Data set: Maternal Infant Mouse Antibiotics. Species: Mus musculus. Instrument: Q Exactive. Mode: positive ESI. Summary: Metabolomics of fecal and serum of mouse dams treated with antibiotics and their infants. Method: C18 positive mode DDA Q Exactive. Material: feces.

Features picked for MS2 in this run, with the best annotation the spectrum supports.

{"id": 1, "selected_ion_mz": 241.1437, "precursor_charge": "1+", "rt_s": 168, "mz": [69.0339, 69.0702, 81.0701, 83.0493, 83.0857, 85.0650, 87.0442, 93.0700, 95.0856, 99.0806, 101.0598, 107.0856, 111.0806, 115.0755, 121.1013, 129.0547, 129.0911, 133.1013, 135.1169, 139.0755, 143.0704, 149.1327, 157.0861, 159.1170, 177.1275, 195.1381, 223.1331, 241.1436], "intensity": [350, 270, 173, 224, 173, 147, 154, 294, 269, 137, 192, 106, 432, 106, 109, 350, 490, 122, 160, 198, 234, 110, 415, 170, 246, 328, 140, 999], "label": ["C4H5O+", "C5H9+", "C6H9+", "C5H7O+", "C6H11+", "C5H9O+", "C4H7O2+", "C7H9+", "C7H11+", "C6H11O+", "C5H9O2+", "C8H11+", "C7H11O+", "C6H11O2+", "", "C6H9O3+", "C7H13O2+", "C10H13+", "C10H15+", "C8H11O2+", "C7H11O3+ loss of C6H10O", "C11H17+ loss of C2H4O4", "C8H13O3+ loss of C5H8O", "C12H15+ loss of CH6O4", "C12H17O+ loss of CH2O2 + H2O", "C12H19O2+ loss of CH2O2", "C13H19O3+ loss of H2O", "precursor"]}
-> Likely formula C13H20O4 ([M+H]+, ion C13H21O4+).

{"id": 2, "selected_ion_mz": 321.1453, "precursor_charge": "1+", "rt_s": 171, "mz": [69.0703, 81.0701, 86.0966, 87.0999, 93.0700, 95.0856, 109.1013, 121.1013, 123.1169, 132.1022, 146.0602, 147.0634, 162.0551, 163.0585, 190.0500, 207.0766, 257.1287, 275.1393, 276.1428, 303.1342, 321.1449], "intensity": [59, 44, 963, 43, 59, 34, 30, 47, 36, 37, 287, 32, 999, 80, 219, 47, 37, 673, 105, 30, 32], "label": ["C5H9+", "C6H9+", "C5H12N+", "", "C7H9+", "", "", "", "", "", "C9H8NO+", "", "C9H8NO2+", "", "C10H8NO3+", "C10H11N2O3+", "", "C15H19N2O3+ loss of CH2O2", "", "", "precursor"]}
-> Likely formula C16H20N2O5 ([M+H]+, ion C16H21N2O5+). Likely class: Carboxylic acids and derivatives.

{"id": 3, "selected_ion_mz": 532.2935, "precursor_charge": "1+", "rt_s": 174, "mz": [70.0655, 81.0701, 86.0966, 95.0856, 116.0707, 120.0809, 121.1014, 126.0221, 130.0865, 145.1013, 147.1170, 159.1169, 196.0275, 208.0640, 211.1484, 225.1633, 243.1704, 253.1954, 255.2112, 263.1394, 283.2422, 293.2265, 317.2265, 335.2372, 336.2406, 353.2478, 460.2520, 478.2633], "intensity": [68, 74, 91, 84, 133, 117, 61, 999, 155, 86, 75, 87, 131, 296, 114, 60, 97, 73, 84, 101, 59, 75, 65, 365, 91, 139, 68, 63], "label": ["C4H8N+", "C6H9+", "C5H12N+", "C7H11+", "C5H10NO2+", "C8H10N+", "", "C2H8NO3S+", "C6H12NO2+", "C11H13+", "C11H15+", "C12H15+", "C5H10NO5S+", "C7H14NO4S+", "C16H19+", "C17H21+", "", "C19H25+", "C19H27+", "", "C21H31+", "", "C24H29+", "C24H31O+", "", "C24H33O2+", "C26H38NO4S+ loss of H8O4", "C26H40NO5S+ loss of 3 H2O"]}
-> Likely formula C26H45NO8S ([M+H]+, ion C26H46NO8S+). Likely class: Steroids and steroid derivatives.
Candidates for C26H45NO8S [M+H]+, with the chance of each: CC(CCC(=O)NCCS(=O)(=O)O)C1CCC2(O)C3C(O)CC4CC(O)CC(O)C4(C)C3CCC12C: 0.04 | CC(CCC(=O)NCCS(=O)(=O)O)C1CCC2C3C(O)C(O)C4CC(O)CCC4(C)C3CC(O)C12C (in silico): 0.03 | CC(CCC(=O)NCCS(=O)(=O)O)C1C(O)CC2C3C(O)C(O)C4CC(O)CCC4(C)C3CCC21C (in silico): 0.03 | none of these: 0.90

{"id": 4, "selected_ion_mz": 477.2707, "precursor_charge": "1+", "rt_s": 175, "mz": [70.0655, 72.0811, 86.0966, 101.0711, 116.0708, 117.0739, 120.0809, 121.0843, 126.0221, 137.0597, 142.1228, 187.1442, 188.1477, 215.1393, 216.1429, 250.1440, 263.1393, 264.1428, 317.1865, 362.2077], "intensity": [96, 68, 114, 130, 750, 40, 813, 67, 38, 34, 38, 999, 98, 498, 61, 51, 630, 81, 48, 57], "label": ["C4H8N+", "C4H10N+", "C5H12N+", "C4H9N2O+", "C5H10NO2+", "", "C8H10N+", "", "", "", "", "C9H19N2O2+", "", "C10H19N2O3+", "", "C14H20NO3+", "C14H19N2O3+", "", "C18H25N2O3+", "C19H28N3O4+"]}
-> Likely formula C24H36N4O6 ([M+H]+, ion C24H37N4O6+). Likely class: Polypeptides.
Candidates for C24H36N4O6 [M+H]+, with the chance of each: CCC(C)C(NC(=O)C(N)C(C)O)C(=O)NC(Cc1ccccc1)C(=O)N1CCCC1C(=O)O (in silico): 0.19 | CC(C)CC(NC(=O)C(N)C(C)O)C(=O)NC(Cc1ccccc1)C(=O)N1CCCC1C(=O)O (in silico): 0.03 | none of these: 0.78

{"id": 5, "selected_ion_mz": 415.2232, "precursor_charge": "1+", "rt_s": 175, "mz": [72.0811, 73.0845, 107.0492, 137.0599, 149.0599, 179.0704, 219.1494, 220.1335, 221.1369, 237.1600, 238.1635, 249.1599, 250.1440, 251.1475, 267.1706, 268.1741, 415.2231], "intensity": [857, 34, 251, 424, 99, 96, 40, 999, 152, 650, 99, 40, 750, 121, 552, 89, 278], "label": ["C4H10N+", "", "C7H7O+", "C8H9O2+", "C9H9O2+", "C10H11O3+", "C13H19N2O+", "C13H18NO2+", "", "C13H21N2O2+", "", "C14H21N2O2+", "C14H20NO3+", "", "C14H23N2O3+", "", "precursor"]}
-> Likely formula C23H30N2O5 ([M+H]+, ion C23H31N2O5+). Likely class: Phenols.
Candidates for C23H30N2O5 [M+H]+, with the chance of each: COc1cc(CCC(=O)NCCCCNC(=O)CCc2ccc(O)cc2)ccc1O (in silico): 0.21 | none of these: 0.79

{"id": 6, "selected_ion_mz": 334.1653, "precursor_charge": "1+", "rt_s": 175, "mz": [107.0493, 133.0650, 134.0682, 145.0649, 149.0600, 150.0633, 161.0599, 187.0755, 205.0862, 239.1069, 263.1070, 281.1176, 282.1209], "intensity": [251, 542, 44, 80, 60, 52, 50, 215, 123, 41, 149, 999, 193], "label": ["C7H7O+", "C9H9O+", "", "C10H9O+", "C9H9O2+", "", "C10H9O2+", "C12H11O2+", "C12H13O3+", "C16H15O2+ loss of C2H9NO3", "C18H15O2+ loss of H9NO3", "C18H17O3+ loss of 2 H2O + NH3", ""]}
-> Likely formula C18H20O5 ([M+NH4]+, ion C18H24NO5+).

{"id": 7, "selected_ion_mz": 324.2170, "precursor_charge": "1+", "rt_s": 176, "mz": [81.0701, 83.0494, 86.0966, 91.0543, 93.0700, 105.0700, 107.0493, 107.0857, 109.0649, 119.0857, 121.1013, 128.1072, 131.0857, 132.1021, 133.1013, 134.1047, 147.1170, 149.0963, 151.0755, 151.1119, 157.1014, 160.0759, 175.1119, 193.1225, 260.2013, 278.2118, 306.2067, 324.2171], "intensity": [113, 54, 999, 225, 126, 297, 57, 73, 85, 113, 71, 61, 290, 726, 867, 114, 388, 150, 120, 266, 66, 335, 312, 249, 126, 149, 84, 106], "label": ["C6H9+", "C5H7O+", "C5H12N+", "C7H7+", "C7H9+", "C8H9+", "", "C8H11+", "C7H9O+", "C9H11+", "", "C7H14NO+", "C10H11+", "C6H14NO2+", "C10H13+", "", "C11H15+", "C10H13O+", "", "C10H15O+", "", "", "C12H15O+", "C12H17O2+", "C17H26NO+ loss of CH2O2 + H2O", "C17H28NO2+ loss of CH2O2", "C18H28NO3+ loss of H2O", "precursor"]}
-> Level 3: C18H29NO4 | [M+H]+ | JA-L-Ile or isomer | CCC=CCC1C(=O)CCC1CC(=O)NC(C(=O)O)C(C)CC. Class: Organic acids and derivatives > Carboxylic acids and derivatives.

{"id": 8, "selected_ion_mz": 395.2897, "precursor_charge": "1+", "rt_s": 177, "mz": [67.0546, 70.0655, 72.0811, 79.0545, 81.0701, 86.0966, 93.0700, 95.0856, 107.0857, 109.1014, 120.0810, 121.1013, 147.0807, 151.0755, 175.0755, 180.1021, 187.1442, 225.1640, 243.1745, 253.1589, 271.1695, 342.2432, 359.2698, 360.2536, 360.2736, 377.2804, 378.2839, 395.2910], "intensity": [95, 189, 789, 105, 203, 91, 151, 133, 141, 110, 123, 180, 126, 93, 93, 140, 309, 108, 108, 117, 122, 234, 363, 103, 103, 999, 261, 601], "label": ["C5H7+", "C4H8N+", "C4H10N+", "C6H7+", "C6H9+", "C5H12N+", "C7H9+", "C7H11+", "C8H11+", "C8H13+", "C8H10N+", "", "C10H11O+", "C9H11O2+", "C11H11O2+", "C10H14NO2+", "C9H19N2O2+", "", "", "", "", "C22H32NO2+ loss of 2 H2O + NH3", "C22H35N2O2+ loss of 2 H2O", "C22H34NO3+ loss of H2O + NH3", "", "C22H37N2O3+ loss of H2O", "", "precursor"]}
-> Likely formula C22H38N2O4 ([M+H]+, ion C22H39N2O4+).

{"id": 9, "selected_ion_mz": 348.1446, "precursor_charge": "1+", "rt_s": 180, "mz": [81.0701, 93.0700, 95.0856, 107.0857, 121.1013, 135.1169, 225.0912, 249.0913, 253.0862, 267.1018, 277.2165, 295.0968, 295.2269, 296.1001, 313.1073, 314.1106], "intensity": [51, 34, 36, 31, 62, 55, 63, 56, 135, 154, 101, 999, 42, 202, 169, 35], "label": ["C6H9+", "", "", "", "", "C10H15+", "C15H13O2+", "C17H13O2+ loss of CH9NO4", "C16H13O3+ loss of C2H9NO3", "C17H15O3+ loss of CH7NO3", "", "C18H15O4+ loss of 2 H2O + NH3", "", "", "C18H17O5+ loss of H2O + NH3", ""]}
-> Likely formula C18H18O6 ([M+NH4]+, ion C18H22NO6+).
Candidates for C18H18O6 [M+NH4]+, with the chance of each: O=C(O)CCc1ccc(O)c(-c2cc(CCC(=O)O)ccc2O)c1: 0.21 | 2,2-bis(3-hydroxyphenyl)hexanedioic acid, O=C(O)CCCC(C(=O)O)(c1cccc(O)c1)c1cccc(O)c1: 0.05 | none of these: 0.74

{"id": 10, "selected_ion_mz": 591.3032, "precursor_charge": "1+", "rt_s": 181, "mz": [70.0655, 74.0604, 86.0966, 95.0857, 107.0856, 116.0708, 120.0810, 126.0222, 130.0654, 137.0599, 160.0971, 162.0549, 170.0815, 179.0704, 188.0919, 189.0954, 190.1077, 198.0762, 213.1234, 215.1029, 222.1129, 263.1394, 264.1428, 283.1650, 301.1761, 302.1787, 329.1713, 330.1742], "intensity": [199, 142, 326, 45, 44, 857, 562, 83, 170, 70, 60, 44, 150, 52, 999, 65, 64, 104, 70, 327, 120, 626, 98, 97, 674, 104, 420, 49], "label": ["C4H8N+", "C3H8NO+", "C5H12N+", "C7H11+", "C8H11+", "C5H10NO2+", "C8H10N+", "", "C9H8N+", "C8H9O2+", "C7H14NO3+", "C9H8NO2+", "C8H12NO3+", "C10H11O3+", "C8H14NO4+", "", "C8H16NO4+", "C9H12NO4+", "C10H17N2O3+", "C9H15N2O4+", "C12H16NO3+", "C14H19N2O3+", "", "C14H23N2O4+", "C14H25N2O5+", "", "C15H25N2O6+", ""]}
-> Likely formula C29H42N4O9 ([M+H]+, ion C29H43N4O9+). Likely class: Carboxylic acids and derivatives.

{"id": 11, "selected_ion_mz": 443.2181, "precursor_charge": "1+", "rt_s": 185, "mz": [72.0811, 137.0598, 145.0286, 177.0547, 178.0581, 250.1440, 267.1705, 268.1741], "intensity": [59, 36, 272, 999, 113, 120, 334, 52], "label": ["", "", "C9H5O2+", "C10H9O3+", "", "C14H20NO3+", "C14H23N2O3+", ""]}
-> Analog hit: Diferuloyl putrescine | COc1cc(C=CC(=O)NCCCCNC(=O)C=Cc2ccc(O)c(OC)c2)ccc1O | [M+H]+ | delta +2.0157 | +H2. (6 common, 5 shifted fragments) So [M+H]+ of C24H30N2O6. Most simply two more hydrogens (a reduced form), position undetermined. The link is tentative.

{"id": 12, "selected_ion_mz": 262.1653, "precursor_charge": "1+", "rt_s": 186, "mz": [67.0547, 83.0493, 91.0543, 109.1013, 111.0442, 111.0806, 121.1013, 131.0858, 135.1170, 145.1014, 147.1170, 149.0963, 153.1276, 163.1120, 164.1153, 173.0963, 181.1225, 182.1259, 191.1068, 192.1102, 209.1175, 210.1208, 216.1023, 217.1057, 227.1281, 228.1315], "intensity": [76, 37, 53, 133, 290, 53, 51, 33, 74, 74, 62, 36, 117, 370, 42, 79, 455, 53, 743, 100, 432, 57, 444, 65, 999, 139], "label": ["C5H7+", "", "C7H7+", "C8H13+", "C6H7O2+", "C7H11O+", "", "", "C10H15+", "C11H13+", "C11H15+", "", "C10H17O+", "C11H15O+ loss of CH9NO4", "", "C12H13O+ loss of H11NO4", "C11H17O2+ loss of CH7NO3", "", "C12H15O2+ loss of H9NO3", "", "C12H17O3+ loss of 2 H2O + NH3", "", "", "", "C12H19O4+ loss of H2O + NH3", ""]}
-> Likely formula C12H20O5 ([M+NH4]+, ion C12H24NO5+).
Candidates for C12H20O5 [M+NH4]+, with the chance of each: 4-Oxododecanedioic acid, O=C(O)CCCCCCCC(=O)CCC(=O)O: 0.30 | 6-Oxododecanedioic acid, O=C(O)CCCCCC(=O)CCCCC(=O)O: 0.04 | none of these: 0.66

{"id": 13, "selected_ion_mz": 227.1280, "precursor_charge": "1+", "rt_s": 187, "mz": [67.0547, 81.0702, 83.0494, 93.0700, 95.0856, 97.0650, 105.0337, 107.0856, 109.1014, 111.0442, 111.0805, 119.0857, 121.1013, 131.0859, 135.1170, 145.1014, 147.1170, 149.0600, 149.0965, 153.1277, 163.1119, 173.0961, 181.1226, 182.1255, 184.0999, 191.1068, 209.1176, 227.1283], "intensity": [241, 166, 239, 195, 126, 99, 108, 175, 246, 999, 280, 110, 271, 146, 290, 249, 142, 376, 168, 428, 702, 182, 650, 124, 273, 394, 117, 165], "label": ["C5H7+", "C6H9+", "C5H7O+", "C7H9+", "C7H11+", "C6H9O+", "C7H5O+", "C8H11+", "C8H13+", "C6H7O2+", "C7H11O+", "C9H11+", "", "C10H11+ loss of C2H8O4", "C10H15+ loss of C2H4O4", "C11H13+ loss of CH6O4", "C11H15+ loss of CH4O4", "C9H9O2+ loss of C3H10O2", "C10H13O+ loss of C2H6O3", "C10H17O+ loss of C2H2O3", "C11H15O+ loss of CH2O2 + H2O", "C12H13O+ loss of 3 H2O", "C11H17O2+ loss of CH2O2", "", "", "C12H15O2+ loss of 2 H2O", "C12H17O3+ loss of H2O", "precursor"]}
-> The ion is C12H19O4+. Possibly formed in the source.

{"id": 14, "selected_ion_mz": 290.1966, "precursor_charge": "1+", "rt_s": 187, "mz": [67.0546, 69.0703, 79.0545, 81.0701, 93.0700, 95.0492, 95.0857, 105.0700, 107.0857, 109.0650, 109.1014, 119.0857, 121.0649, 121.1013, 123.0807, 131.0858, 133.1013, 135.0806, 139.0755, 145.1014, 146.0602, 149.0964, 173.1327, 190.1590, 219.1384, 237.1489, 255.1595, 273.1849], "intensity": [436, 321, 397, 768, 520, 366, 639, 396, 495, 450, 389, 424, 507, 332, 296, 371, 300, 468, 371, 350, 999, 319, 343, 400, 366, 470, 740, 694], "label": ["C5H7+", "C5H9+", "C6H7+", "C6H9+", "C7H9+", "C6H7O+", "C7H11+", "C8H9+", "C8H11+", "C7H9O+", "C8H13+", "C9H11+", "C8H9O+", "", "C8H11O+", "C10H11+", "C10H13+", "C9H11O+", "C8H11O2+", "C11H13+", "", "C10H13O+", "C13H17+", "C13H20N+", "C14H19O2+ loss of H9NO3", "C14H21O3+ loss of 2 H2O + NH3", "C14H23O4+ loss of H2O + NH3", ""]}
-> The ion is C14H28NO5+.

{"id": 15, "selected_ion_mz": 397.3068, "precursor_charge": "1+", "rt_s": 188, "mz": [67.0546, 69.0703, 70.0656, 72.0812, 79.0545, 81.0701, 84.0809, 85.0650, 93.0700, 95.0856, 105.0700, 107.0856, 109.1013, 116.0708, 119.0858, 121.1013, 126.0221, 131.0858, 133.1013, 135.1169, 145.1015, 147.1171, 162.0550, 344.2584, 361.2857, 379.2963, 380.2992, 397.3064], "intensity": [298, 189, 440, 999, 200, 512, 182, 261, 342, 469, 248, 319, 294, 198, 273, 356, 423, 225, 302, 179, 194, 189, 190, 194, 373, 792, 222, 586], "label": ["C5H7+", "C5H9+", "C4H8N+", "C4H10N+", "C6H7+", "C6H9+", "C5H10N+", "C5H9O+", "C7H9+", "C7H11+", "C8H9+", "C8H11+", "C8H13+", "C5H10NO2+", "C9H11+", "", "", "C10H11+", "C10H13+", "C10H15+", "C11H13+", "C11H15+", "C9H8NO2+", "C22H34NO2+ loss of 2 H2O + NH3", "C22H37N2O2+ loss of 2 H2O", "C22H39N2O3+ loss of H2O", "", "precursor"]}
-> Likely formula C22H40N2O4 ([M+H]+, ion C22H41N2O4+).

{"id": 16, "selected_ion_mz": 496.3034, "precursor_charge": "1+", "rt_s": 188, "mz": [60.0813, 86.0966, 104.1070, 125.0000, 126.0221, 184.0734, 185.0768, 266.1518], "intensity": [36, 146, 408, 50, 199, 999, 54, 38], "label": ["", "C5H12N+", "C5H14NO+", "C2H6O4P+", "", "C5H15NO4P+", "", ""]}
-> Likely formula C23H46NO8P ([M+H]+, ion C23H47NO8P+). Likely class: Glycerophospholipids.

{"id": 17, "selected_ion_mz": 341.1713, "precursor_charge": "1+", "rt_s": 188, "mz": [69.0703, 81.0702, 85.0650, 86.0966, 93.0700, 95.0857, 105.0337, 105.0701, 107.0856, 109.1013, 111.0806, 119.0858, 121.1013, 132.1022, 133.1014, 145.1014, 147.1171, 151.1119, 159.1171, 163.0756, 164.0708, 166.0865, 182.0815, 187.1483, 189.1640, 253.1955, 271.2059, 341.1716], "intensity": [71, 188, 70, 200, 142, 158, 593, 96, 112, 143, 169, 103, 93, 111, 95, 77, 133, 75, 90, 999, 95, 70, 314, 140, 80, 70, 125, 162], "label": ["C5H9+", "C6H9+", "C5H9O+", "C5H12N+", "C7H9+", "C7H11+", "C7H5O+", "C8H9+", "C8H11+", "C8H13+", "C7H11O+", "C9H11+", "", "C6H14NO2+", "C10H13+", "C11H13+", "C11H15+", "C10H15O+", "C12H15+", "C10H11O2+", "C9H10NO2+", "C9H12NO2+", "C9H12NO3+", "C14H19+", "C14H21+", "", "", "precursor"]}
-> Formula C16H24N2O6 ([M+H]+), rings plus double bonds: 6. No structure assigned.

{"id": 18, "selected_ion_mz": 503.2868, "precursor_charge": "1+", "rt_s": 189, "mz": [70.0655, 84.0810, 86.0966, 100.0758, 112.1122, 116.0708, 120.0810, 121.0843, 126.1279, 127.0868, 169.1338, 197.1286, 213.1600, 214.1636, 241.1550, 242.1585, 263.1394, 264.1429, 388.2236], "intensity": [72, 39, 214, 45, 132, 655, 710, 37, 52, 63, 309, 77, 999, 108, 511, 57, 548, 83, 58], "label": ["C4H8N+", "", "C5H12N+", "C5H10NO+", "C7H14N+", "C5H10NO2+", "C8H10N+", "", "C8H16N+", "C6H11N2O+", "C9H17N2O+", "C10H17N2O2+", "C11H21N2O2+", "", "C12H21N2O3+", "", "C14H19N2O3+", "", "C21H30N3O4+"]}
-> The ion is C26H39N4O6+.

{"id": 19, "selected_ion_mz": 319.1656, "precursor_charge": "1+", "rt_s": 189, "mz": [55.0548, 81.0701, 93.0700, 95.0857, 107.0857, 108.0809, 109.1014, 119.0859, 121.0649, 121.1014, 126.0916, 133.1014, 136.0760, 148.0759, 149.0791, 149.0964, 150.0917, 166.0865, 167.0898, 168.1022, 178.0865, 194.0814, 196.0971, 247.1697, 273.1601, 275.1757, 301.1552, 303.1705], "intensity": [67, 118, 77, 105, 89, 155, 92, 65, 70, 98, 111, 62, 65, 999, 136, 70, 195, 971, 81, 246, 169, 573, 77, 95, 270, 88, 146, 72], "label": ["C4H7+", "C6H9+", "C7H9+", "C7H11+", "C8H11+", "C7H10N+", "C8H13+", "C9H11+", "C8H9O+", "", "C7H12NO+", "C10H13+", "C8H10NO+", "C9H10NO+", "", "C10H13O+", "C9H12NO+", "C9H12NO2+", "", "C9H14NO2+", "C10H12NO2+", "C10H12NO3+", "C10H14NO3+", "C16H23O2+ loss of CN2O2", "C16H21N2O2+ loss of CH2O2", "C16H23N2O2+ loss of CO2", "C17H21N2O3+ loss of H2O", ""]}
-> Likely formula C17H22N2O4 ([M+H]+, ion C17H23N2O4+).

{"id": 20, "selected_ion_mz": 362.2540, "precursor_charge": "1+", "rt_s": 189, "mz": [67.0547, 69.0703, 79.0545, 81.0701, 93.0700, 95.0856, 97.0649, 99.0806, 105.0700, 107.0856, 109.0649, 109.1013, 119.0857, 121.1013, 123.0806, 123.1170, 131.0857, 133.1013, 135.1170, 137.0963, 145.1014, 147.1170, 155.1069, 195.1381, 211.1330, 273.1852, 291.1957, 309.2063], "intensity": [266, 348, 227, 924, 445, 401, 486, 234, 253, 430, 442, 441, 324, 463, 250, 237, 258, 246, 375, 346, 259, 267, 260, 354, 240, 396, 999, 620], "label": ["C5H7+", "C5H9+", "C6H7+", "C6H9+", "C7H9+", "C7H11+", "C6H9O+", "C6H11O+", "C8H9+", "C8H11+", "C7H9O+", "C8H13+", "C9H11+", "", "C8H11O+", "C9H15+", "C10H11+", "C10H13+", "C10H15+", "C9H13O+", "C11H13+", "C11H15+", "C9H15O2+", "C12H19O2+", "", "C18H25O2+ loss of H11NO4", "C18H27O3+ loss of H9NO3", "C18H29O4+ loss of 2 H2O + NH3"]}
-> The ion is C18H36NO6+.
